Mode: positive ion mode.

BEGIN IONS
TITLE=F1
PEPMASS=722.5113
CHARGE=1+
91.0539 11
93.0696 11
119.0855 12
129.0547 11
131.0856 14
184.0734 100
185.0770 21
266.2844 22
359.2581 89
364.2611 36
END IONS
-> Ion formula C41H73NO7P+; adduct and structure open. Class: Glycerophospholipids. RT 53.0 min.
Peak formulas, by exact mass: 91.0539 C7H7+; 93.0696 C7H9+; 119.0855 C9H11+; 129.0547 C6H9O3+; 131.0856 C10H11+; 184.0734 C5H15NO4P+; 266.2844 C18H36N+; 359.2581 C23H35O3+; 364.2611 C18H39NO4P+

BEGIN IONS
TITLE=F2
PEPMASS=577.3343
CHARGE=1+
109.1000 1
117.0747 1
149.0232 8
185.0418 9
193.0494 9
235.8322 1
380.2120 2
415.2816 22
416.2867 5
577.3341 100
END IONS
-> C30H50NaO9+; most likely C30H50O9 as [M+Na]+. No structure assigned. RT 8.8 min.
Peak formulas, by exact mass: 149.0232 C8H5O3+; 185.0418 C6H10NaO5+; 193.0494 C10H9O4+; 415.2816 C24H40NaO4+ (C6H10O5 lost); 577.3341 C30H50NaO9+ (precursor)
Possible structures for C30H50O9 [M+Na]+ (probability): CC(CCC(=O)OC1OC(CO)C(O)C(O)C1O)C1CCC2C3C(O)CC4CC(O)CCC4(C)C3CCC12C: 7%; deoxycholayl-24-galactoside, CC(CCC(=O)OC1OC(CO)C(O)C(O)C1O)C1CCC2C3CCC4CC(O)CCC4(C)C3CC(O)C12C: 5%; not listed: 88%

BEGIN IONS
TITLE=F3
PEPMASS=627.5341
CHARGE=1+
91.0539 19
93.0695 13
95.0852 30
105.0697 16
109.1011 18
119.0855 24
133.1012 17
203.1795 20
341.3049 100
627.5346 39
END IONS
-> Ion formula C41H71O4+; adduct and structure open. Class: Glycerolipids. RT 49.6 min.
Peak formulas, by exact mass: 91.0539 C7H7+; 93.0695 C7H9+; 95.0852 C7H11+; 105.0697 C8H9+; 109.1011 C8H13+; 119.0855 C9H11+; 133.1012 C10H13+; 203.1795 C15H23+; 341.3049 C21H41O3+; 627.5346 C41H71O4+ (precursor)

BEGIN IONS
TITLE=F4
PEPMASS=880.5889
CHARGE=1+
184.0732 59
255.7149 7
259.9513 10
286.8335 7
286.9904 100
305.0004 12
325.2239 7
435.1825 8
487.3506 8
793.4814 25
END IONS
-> Ion formula C45H87NO13P+; adduct and structure open. Class: Glycerophospholipids. This ion alone may not settle the call. RT 49.1 min.
Peak formulas, by exact mass: 184.0732 C5H15NO4P+; 286.9904 C9H5NO10+•

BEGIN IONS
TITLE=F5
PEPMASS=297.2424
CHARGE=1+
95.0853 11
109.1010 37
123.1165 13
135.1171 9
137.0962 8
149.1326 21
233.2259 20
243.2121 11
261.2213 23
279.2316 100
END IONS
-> C18H33O3+; most likely C18H32O3 as [M+H]+. No structure assigned. RT 10.7 min.
Peak formulas, by exact mass: 95.0853 C7H11+; 109.1010 C8H13+ (C10H20O3 lost); 123.1165 C9H15+ (C9H18O3 lost); 135.1171 C10H15+ (C8H18O3 lost); 137.0962 C9H13O+ (C9H20O2 lost); 149.1326 C11H17+ (C7H16O3 lost); 233.2259 C17H29+ (CH2O2 + H2O lost); 261.2213 C18H29O+ (2 H2O lost); 279.2316 C18H31O2+ (H2O lost)

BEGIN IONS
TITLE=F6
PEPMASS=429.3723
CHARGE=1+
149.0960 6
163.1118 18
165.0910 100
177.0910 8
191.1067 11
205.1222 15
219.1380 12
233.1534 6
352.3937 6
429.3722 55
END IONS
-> Ion formula C29H49O2+; adduct and structure open. Class: Prenol lipids. RT 46.4 min.
Peak formulas, by exact mass: 149.0960 C10H13O+; 163.1118 C11H15O+; 165.0910 C10H13O2+; 177.0910 C11H13O2+; 191.1067 C12H15O2+; 205.1222 C13H17O2+; 219.1380 C14H19O2+; 233.1534 C15H21O2+ (C14H28 lost); 429.3722 C29H49O2+ (precursor)

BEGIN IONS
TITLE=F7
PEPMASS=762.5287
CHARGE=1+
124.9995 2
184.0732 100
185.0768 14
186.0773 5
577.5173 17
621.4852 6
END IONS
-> C40H77NO10P+; most likely C40H76NO10P as [M+H]+. No structure assigned. Class: Glycerophospholipids. RT 49.5 min.
Peak formulas, by exact mass: 184.0732 C5H15NO4P+; 577.5173 C37H69O4+ (C3H8NO6P lost); 621.4852 C34H70O7P+ (C6H7NO3 lost)

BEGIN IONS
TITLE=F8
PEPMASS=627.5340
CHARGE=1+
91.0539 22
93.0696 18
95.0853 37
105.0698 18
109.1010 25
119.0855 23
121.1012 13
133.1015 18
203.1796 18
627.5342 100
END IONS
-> C41H71O4+; most likely C41H72O5 as [M+H-H2O]+. No structure assigned. Class: Glycerolipids. RT 48.5 min.
Peak formulas, by exact mass: 91.0539 C7H7+; 93.0696 C7H9+; 95.0853 C7H11+; 105.0698 C8H9+; 109.1010 C8H13+; 119.0855 C9H11+; 121.1012 C9H13+; 133.1015 C10H13+; 203.1796 C15H23+; 627.5342 C41H71O4+ (precursor)

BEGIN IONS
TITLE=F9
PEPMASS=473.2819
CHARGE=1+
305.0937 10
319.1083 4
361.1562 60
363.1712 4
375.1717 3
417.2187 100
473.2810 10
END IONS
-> C28H42O4P+; most likely C28H41O4P as [M+H]+. No structure assigned. Class: Organic phosphoric acids and derivatives. RT 28.5 min.
Peak formulas, by exact mass: 305.0937 C16H18O4P+ (C12H24 lost); 361.1562 C20H26O4P+ (C8H16 lost); 417.2187 C24H34O4P+ (C4H8 lost); 473.2810 C28H42O4P+ (precursor)
Possible structures for C28H41O4P [M+H]+ (probability): CC(C)(C)c1cc2c(c(C(C)(C)C)c1)OP(=O)(O)Oc1c-2cc(C(C)(C)C)cc1C(C)(C)C: 49%; CCCc1cc2c(c(C(C)(C)C)c1)OP(=O)(O)Oc1c(cc(CCC)cc1C(C)(C)C)CC2: 3%; not listed: 48%

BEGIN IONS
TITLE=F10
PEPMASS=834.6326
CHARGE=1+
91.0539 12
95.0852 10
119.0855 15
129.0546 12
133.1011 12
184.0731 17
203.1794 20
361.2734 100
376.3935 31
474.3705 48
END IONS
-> Ion formula C49H89NO7P+; adduct and structure open. Class: Glycerophospholipids. RT 63.5 min.
Peak formulas, by exact mass: 91.0539 C7H7+; 95.0852 C7H11+; 119.0855 C9H11+; 129.0546 C6H9O3+; 133.1011 C10H13+; 184.0731 C5H15NO4P+; 203.1794 C15H23+; 361.2734 C23H37O3+; 376.3935 C26H50N+; 474.3705 C26H53NO4P+

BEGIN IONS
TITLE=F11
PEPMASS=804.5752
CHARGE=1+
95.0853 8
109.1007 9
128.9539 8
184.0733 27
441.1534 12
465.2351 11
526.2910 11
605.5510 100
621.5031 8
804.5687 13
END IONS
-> C43H83NO10P+; most likely C43H82NO10P as [M+H]+. No structure assigned. Class: Glycerophospholipids. RT 24.5 min.
Peak formulas, by exact mass: 95.0853 C7H11+; 109.1007 C8H13+; 184.0733 C5H15NO4P+; 605.5510 C39H73O4+ (C4H10NO6P lost); 804.5687 C43H83NO10P+ (precursor)
Possible structures for C43H82NO10P [M+H]+ (probability): PT(18:0/18:1(9Z)), CCCCCCCCC=CCCCCCCCC(=O)OC(COC(=O)CCCCCCCCCCCCCCCCC)COP(=O)(O)OC(C)C(N)C(=O)O: 19%; CCCCCCCCC=CCCCCCCCC(=O)OC(COC(=O)CCCCCCCCCCCCCCCCC)COP(=O)(O)OCC(NC)C(=O)O: 14%; not listed: 67%

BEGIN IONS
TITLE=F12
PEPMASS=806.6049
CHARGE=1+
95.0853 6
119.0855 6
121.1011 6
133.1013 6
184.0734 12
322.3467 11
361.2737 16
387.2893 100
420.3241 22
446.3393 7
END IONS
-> Ion formula C47H85NO7P+; adduct and structure open. Class: Glycerophospholipids. RT 61.5 min.
Peak formulas, by exact mass: 95.0853 C7H11+; 119.0855 C9H11+; 121.1011 C9H13+; 133.1013 C10H13+; 184.0734 C5H15NO4P+; 322.3467 C22H44N+; 361.2737 C23H37O3+; 387.2893 C25H39O3+; 446.3393 C24H49NO4P+

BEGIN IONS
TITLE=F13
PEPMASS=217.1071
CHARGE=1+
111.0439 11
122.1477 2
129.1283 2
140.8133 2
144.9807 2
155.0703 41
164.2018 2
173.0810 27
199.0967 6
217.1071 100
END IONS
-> Best formula C10H16O5 as [M+H]+; not identified further. RT 2.4 min.
Peak formulas, by exact mass: 111.0439 C6H7O2+ (C4H10O3 lost); 155.0703 C8H11O3+ (C2H6O2 lost); 173.0810 C8H13O4+ (C2H4O lost); 199.0967 C10H15O4+ (H2O lost); 217.1071 C10H17O5+ (precursor)

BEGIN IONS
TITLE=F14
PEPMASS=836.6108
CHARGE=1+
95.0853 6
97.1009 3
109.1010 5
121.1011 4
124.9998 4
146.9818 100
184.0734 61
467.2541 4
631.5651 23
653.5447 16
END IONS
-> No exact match. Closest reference: PC 34:1 ([M+Na]+ 782.5670), shifted by +54.0470 (+C4H6). That gives C46H88NO8P ([M+Na]+). The formula is firmer than the structure. RT 60.2 min.
Peak formulas, by exact mass: 95.0853 C7H11+; 97.1009 C7H13+; 109.1010 C8H13+; 121.1011 C9H13+; 146.9818 C2H5NaO4P+; 467.2541 C23H41NaO6P+

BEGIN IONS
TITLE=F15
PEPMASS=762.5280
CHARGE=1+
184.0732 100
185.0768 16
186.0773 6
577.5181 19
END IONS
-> C40H77NO10P+; most likely C40H76NO10P as [M+H]+. No structure assigned. Class: Glycerophospholipids. RT 50.5 min.
Peak formulas, by exact mass: 184.0732 C5H15NO4P+; 577.5181 C37H69O4+ (C3H8NO6P lost)

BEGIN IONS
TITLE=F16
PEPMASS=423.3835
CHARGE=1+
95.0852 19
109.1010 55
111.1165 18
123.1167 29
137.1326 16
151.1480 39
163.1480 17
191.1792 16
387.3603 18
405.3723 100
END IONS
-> Ion formula C27H51O3+; adduct and structure open. RT 25.1 min.
Peak formulas, by exact mass: 95.0852 C7H11+; 109.1010 C8H13+; 111.1165 C8H15+; 123.1167 C9H15+; 137.1326 C10H17+; 151.1480 C11H19+; 163.1480 C12H19+; 191.1792 C14H23+; 387.3603 C27H47O+ (2 H2O lost); 405.3723 C27H49O2+ (H2O lost)

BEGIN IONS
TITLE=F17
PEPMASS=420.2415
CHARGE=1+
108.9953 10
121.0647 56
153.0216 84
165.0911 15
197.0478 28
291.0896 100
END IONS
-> C20H38NO6S+; most likely C20H34O6S as [M+NH4]+. No structure assigned. Class: Benzene and substituted derivatives. RT 8.8 min.
Peak formulas, by exact mass: 108.9953 C2H5O3S+; 121.0647 C8H9O+; 153.0216 C4H9O4S+; 165.0911 C10H13O2+; 197.0478 C6H13O5S+; 291.0896 C12H19O6S+ (C8H19N lost)
Possible structures for C20H34O6S [M+NH4]+ (probability): entsufon, CC(C)(C)CC(C)(C)c1ccc(OCCOCCOCCS(=O)(=O)O)cc1: 59%; not listed: 41%

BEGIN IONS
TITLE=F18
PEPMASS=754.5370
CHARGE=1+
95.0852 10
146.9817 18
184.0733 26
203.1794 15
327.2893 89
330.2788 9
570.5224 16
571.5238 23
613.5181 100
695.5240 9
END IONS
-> Ion formula C42H77NO8P+; adduct and structure open. Class: Glycerophospholipids. RT 55.2 min.
Peak formulas, by exact mass: 95.0852 C7H11+; 184.0733 C5H15NO4P+; 203.1794 C15H23+; 327.2893 C20H39O3+; 330.2788 C22H36NO+; 570.5224 C38H68NO2+ (C4H9O6P lost); 613.5181 C40H69O4+ (C2H8NO4P lost)

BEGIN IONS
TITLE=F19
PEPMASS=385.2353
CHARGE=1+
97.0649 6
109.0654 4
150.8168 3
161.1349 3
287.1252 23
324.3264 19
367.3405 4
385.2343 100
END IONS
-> C22H34NaO4+; most likely C22H34O4 as [M+Na]+. No structure assigned. Class: Benzene and substituted derivatives. RT 26.5 min.
Peak formulas, by exact mass: 97.0649 C6H9O+; 109.0654 C7H9O+; 287.1252 C15H20NaO4+ (C7H14 lost); 385.2343 C22H34NaO4+ (precursor)
Possible structures for C22H34O4 [M+Na]+ (probability): Diheptyl phthalate, CCCCCCCOC(=O)c1ccccc1C(=O)OCCCCCCC: 30%; Diisoheptyl phthalate, CC(C)CCCCOC(=O)c1ccccc1C(=O)OCCCCC(C)C: 24%; bis(3-methylhexyl) benzene-1,2-dicarboxylate, CCCC(C)CCOC(=O)c1ccccc1C(=O)OCCC(C)CCC: 4%; bis(2-ethylpentyl) benzene-1,2-dicarboxylate, CCCC(CC)COC(=O)c1ccccc1C(=O)OCC(CC)CCC: 3%; not listed: 39%

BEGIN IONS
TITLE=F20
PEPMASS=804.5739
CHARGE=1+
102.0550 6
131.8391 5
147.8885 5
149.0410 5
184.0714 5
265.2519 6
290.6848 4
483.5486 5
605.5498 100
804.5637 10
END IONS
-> Ion formula C43H83NO10P+; adduct and structure open. Class: Glycerophospholipids. RT 18.1 min.
Peak formulas, by exact mass: 102.0550 C4H8NO2+; 265.2519 C18H33O+; 605.5498 C39H73O4+ (C4H10NO6P lost)

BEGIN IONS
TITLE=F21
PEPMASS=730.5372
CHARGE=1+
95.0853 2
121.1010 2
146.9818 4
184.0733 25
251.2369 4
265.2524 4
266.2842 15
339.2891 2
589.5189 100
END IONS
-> Ion formula C40H77NO8P+; adduct and structure open. Class: Glycerophospholipids. RT 55.1 min.
Peak formulas, by exact mass: 184.0733 C5H15NO4P+; 251.2369 C17H31O+; 265.2524 C18H33O+; 266.2842 C18H36N+; 589.5189 C38H69O4+ (C2H8NO4P lost)

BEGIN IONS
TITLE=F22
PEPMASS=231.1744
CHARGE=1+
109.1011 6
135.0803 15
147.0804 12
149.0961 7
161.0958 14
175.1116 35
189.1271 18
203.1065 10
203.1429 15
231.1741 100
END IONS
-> Ion formula C16H23O+; adduct and structure open. RT 9.5 min.
Peak formulas, by exact mass: 109.1011 C8H13+ (C8H10O lost); 135.0803 C9H11O+ (C7H12 lost); 147.0804 C10H11O+ (C6H12 lost); 149.0961 C10H13O+ (C6H10 lost); 161.0958 C11H13O+ (C5H10 lost); 175.1116 C12H15O+ (C4H8 lost); 189.1271 C13H17O+ (C3H6 lost); 203.1429 C14H19O+ (C2H4 lost); 231.1741 C16H23O+ (precursor)

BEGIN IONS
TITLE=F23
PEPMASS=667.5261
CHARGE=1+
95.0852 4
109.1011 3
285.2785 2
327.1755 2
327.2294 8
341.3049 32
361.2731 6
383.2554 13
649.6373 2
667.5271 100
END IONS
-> Ion formula probably C41H72NaO5+. RT 61.7 min.
Peak formulas, by exact mass: 95.0852 C7H11+; 109.1011 C8H13+; 285.2785 C18H37O2+; 327.2294 C20H32NaO2+; 341.3049 C21H41O3+; 361.2731 C23H37O3+; 383.2554 C23H36NaO3+; 667.5271 C41H72NaO5+ (precursor)

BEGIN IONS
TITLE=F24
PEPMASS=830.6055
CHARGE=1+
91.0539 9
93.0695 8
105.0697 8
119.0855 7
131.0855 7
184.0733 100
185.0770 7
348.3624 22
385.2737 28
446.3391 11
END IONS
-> Ion formula C49H85NO7P+; adduct and structure open. Class: Glycerophospholipids. RT 60.6 min.
Peak formulas, by exact mass: 91.0539 C7H7+; 93.0695 C7H9+; 105.0697 C8H9+; 119.0855 C9H11+; 131.0855 C10H11+; 184.0733 C5H15NO4P+; 348.3624 C24H46N+; 385.2737 C25H37O3+; 446.3391 C24H49NO4P+

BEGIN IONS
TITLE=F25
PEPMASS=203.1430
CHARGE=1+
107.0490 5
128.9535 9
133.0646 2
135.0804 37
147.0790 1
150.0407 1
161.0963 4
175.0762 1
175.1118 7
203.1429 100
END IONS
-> Ion formula C14H19O+; adduct and structure open. RT 10.2 min.
Peak formulas, by exact mass: 107.0490 C7H7O+ (C7H12 lost); 133.0646 C9H9O+ (C5H10 lost); 135.0804 C9H11O+ (C5H8 lost); 161.0963 C11H13O+ (C3H6 lost); 175.1118 C12H15O+ (C2H4 lost); 203.1429 C14H19O+ (precursor)

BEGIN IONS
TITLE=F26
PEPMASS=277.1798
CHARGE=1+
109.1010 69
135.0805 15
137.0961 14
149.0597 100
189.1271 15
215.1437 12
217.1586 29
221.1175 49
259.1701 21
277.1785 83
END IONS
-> Ion formula C17H25O3+; adduct and structure open. RT 8.6 min.
Peak formulas, by exact mass: 109.1010 C8H13+ (C9H12O3 lost); 135.0805 C9H11O+ (C8H14O2 lost); 137.0961 C9H13O+ (C8H12O2 lost); 149.0597 C9H9O2+ (C8H16O lost); 189.1271 C13H17O+ (C4H8O2 lost); 215.1437 C15H19O+ (C2H6O2 lost); 217.1586 C15H21O+ (C2H4O2 lost); 221.1175 C13H17O3+ (C4H8 lost); 277.1785 C17H25O3+ (precursor)

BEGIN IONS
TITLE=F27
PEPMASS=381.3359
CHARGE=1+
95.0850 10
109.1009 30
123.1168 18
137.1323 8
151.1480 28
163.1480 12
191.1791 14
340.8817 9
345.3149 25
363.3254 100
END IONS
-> C24H45O3+; most likely C24H44O3 as [M+H]+. No structure assigned. RT 20.1 min.
Peak formulas, by exact mass: 95.0850 C7H11+; 109.1009 C8H13+; 123.1168 C9H15+; 137.1323 C10H17+; 151.1480 C11H19+; 163.1480 C12H19+; 191.1791 C14H23+ (C10H22O3 lost); 345.3149 C24H41O+ (2 H2O lost); 363.3254 C24H43O2+ (H2O lost)

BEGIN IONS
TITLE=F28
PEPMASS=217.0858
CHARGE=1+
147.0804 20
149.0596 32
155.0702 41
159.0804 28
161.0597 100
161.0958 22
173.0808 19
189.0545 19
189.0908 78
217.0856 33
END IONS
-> Ion formula C13H13O3+; adduct and structure open. RT 6.0 min.
Peak formulas, by exact mass: 147.0804 C10H11O+ (C3H2O2 lost); 149.0596 C9H9O2+ (C4H4O lost); 159.0804 C11H11O+ (C2H2O2 lost); 161.0597 C10H9O2+ (C3H4O lost); 161.0958 C11H13O+ (C2O2 lost); 189.0545 C11H9O3+ (C2H4 lost); 189.0908 C12H13O2+ (CO lost); 217.0856 C13H13O3+ (precursor)
Possible structures (probability): 2-(4-ethoxybenzoyl)cyclopropane-1-carboxylic acid, CCOc1ccc(C(=O)C2CC2C(=O)O)cc1 as [M+H-H2O]+: 8%; 5-(4-ethoxyphenyl)furan-2-carbaldehyde, CCOc1ccc(-c2ccc(C=O)o2)cc1 as [M+H]+: 3%; not listed: 89%

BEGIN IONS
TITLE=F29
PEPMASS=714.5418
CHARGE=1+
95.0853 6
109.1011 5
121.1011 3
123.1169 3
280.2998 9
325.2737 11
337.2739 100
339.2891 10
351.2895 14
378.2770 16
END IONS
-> Ion formula C40H77NO7P+; adduct and structure open. Class: Glycerophospholipids. RT 57.3 min.
Peak formulas, by exact mass: 95.0853 C7H11+; 109.1011 C8H13+; 280.2998 C19H38N+; 325.2737 C20H37O3+; 337.2739 C21H37O3+; 339.2891 C21H39O3+; 351.2895 C22H39O3+; 378.2770 C19H41NO4P+

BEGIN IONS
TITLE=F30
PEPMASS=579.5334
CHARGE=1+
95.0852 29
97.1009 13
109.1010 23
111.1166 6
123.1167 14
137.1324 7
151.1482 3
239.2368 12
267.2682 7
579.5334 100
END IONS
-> Ion formula C37H71O4+; adduct and structure open. Class: Glycerolipids. RT 63.2 min.
Peak formulas, by exact mass: 95.0852 C7H11+; 97.1009 C7H13+; 109.1010 C8H13+; 111.1166 C8H15+; 123.1167 C9H15+; 137.1324 C10H17+; 151.1482 C11H19+; 239.2368 C16H31O+; 267.2682 C18H35O+; 579.5334 C37H71O4+ (precursor)

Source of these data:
Source: Homo sapiens
MS platform: LTQ Orbitrap Velos
Preparation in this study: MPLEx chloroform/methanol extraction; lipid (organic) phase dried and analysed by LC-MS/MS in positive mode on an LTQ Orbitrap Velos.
Treatment: MERS-CoV delta35 mutant infection
Method: lipidomics, positive mode
Time: 0 hours
Material: Calu-3 2B4 cells
Dataset: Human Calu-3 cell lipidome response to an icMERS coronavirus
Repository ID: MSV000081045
